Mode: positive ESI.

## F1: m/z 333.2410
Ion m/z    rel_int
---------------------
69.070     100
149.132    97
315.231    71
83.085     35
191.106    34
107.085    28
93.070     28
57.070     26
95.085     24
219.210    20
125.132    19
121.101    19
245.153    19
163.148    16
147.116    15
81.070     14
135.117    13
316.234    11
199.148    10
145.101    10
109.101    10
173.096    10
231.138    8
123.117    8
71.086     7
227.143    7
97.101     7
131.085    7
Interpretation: C21H33O3+; most likely C21H32O3 as [M+H]+. No structure assigned. Class: Prenol lipids. Retention 457 s.
Candidates for C21H32O3 [M+H]+, with the chance of each: Demethylincisterol A3, CC(C)C(C)C=CC(C)C1CCC2C3=CC(=O)OC3(O)CCC21C 33%; Camphosterol A, CC(C=CC(C)C1CCC2C3=CC(=O)OC3CCC21C)C(C)CO 12%; Fusariumin C, CCC(C)C(C)C=CC(C)C1CCC2=C(C(=O)O)C(=O)CCC21C 5%; Fusosteride A, CC(C)C(C)C=CC(C)C1CCC2=C(CC(=O)O)C(=O)CCC21C 5%; other 45%
Peak formulas, by exact mass: 315.231 = C21H31O2+ (loss of H2O); 245.153 = C16H21O2+ (loss of C5H12O); 231.138 = C15H19O2+ (loss of C6H14O); 219.210 = C16H27+ (loss of C5H6O3); 199.148 = C15H19+ (loss of C6H14O3); 191.106 = C12H15O2+ (loss of C9H18O); 173.096 = C12H13O+ (loss of C9H20O2); 163.148 = C12H19+ (loss of C9H14O3); 149.132 = C11H17+ (loss of C10H16O3); 147.116 = C11H15+ (loss of C10H18O3); 145.101 = C11H13+ (loss of C10H20O3); 135.117 = C10H15+ (loss of C11H18O3); 131.085 = C10H11+; 125.132 = C9H17+; 123.117 = C9H15+; 121.101 = C9H13+; 109.101 = C8H13+; 107.085 = C8H11+; 97.101 = C7H13+; 95.085 = C7H11+; 93.070 = C7H9+; 83.085 = C6H11+; 81.070 = C6H9+; 71.086 = C5H11+; 69.070 = C5H9+; 57.070 = C4H9+

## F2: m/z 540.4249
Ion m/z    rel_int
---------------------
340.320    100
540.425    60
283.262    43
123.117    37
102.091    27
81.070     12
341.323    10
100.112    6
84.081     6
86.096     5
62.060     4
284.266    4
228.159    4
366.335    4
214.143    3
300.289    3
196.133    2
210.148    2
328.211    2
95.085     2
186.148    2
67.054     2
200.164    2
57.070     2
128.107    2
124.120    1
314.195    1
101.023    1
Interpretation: C31H58NO6+; most likely C31H57NO6 as [M+H]+. No structure assigned. Class: Fatty Acyls. Retention 451 s.
Candidates for C31H57NO6 [M+H]+, with the chance of each: CCCCCCCCCCCCCCCC(=O)OCCN1C(C)(C)CC(OC(=O)CCC(=O)O)CC1(C)C (in silico) 23%; other 77%
Peak formulas, by exact mass: 540.425 = precursor; 340.320 = C21H42NO2+; 283.262 = C18H35O2+; 123.117 = C9H15+; 102.091 = C5H12NO+; 100.112 = C6H14N+; 86.096 = C5H12N+; 84.081 = C5H10N+; 81.070 = C6H9+

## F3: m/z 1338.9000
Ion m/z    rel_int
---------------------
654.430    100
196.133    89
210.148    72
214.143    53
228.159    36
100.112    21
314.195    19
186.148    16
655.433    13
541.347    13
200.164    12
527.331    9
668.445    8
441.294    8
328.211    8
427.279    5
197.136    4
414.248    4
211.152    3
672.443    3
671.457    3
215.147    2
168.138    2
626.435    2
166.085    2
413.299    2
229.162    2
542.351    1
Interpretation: Unknown. Retention 458 s.

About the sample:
Organism: Alternaria
Instrument: Q Exactive
Method: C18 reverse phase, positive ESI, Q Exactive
Time: 3 weeks
Extract: ethyl acetate
Material: fungal culture extract
Study: Chemical and Genetic Fungal Diversity
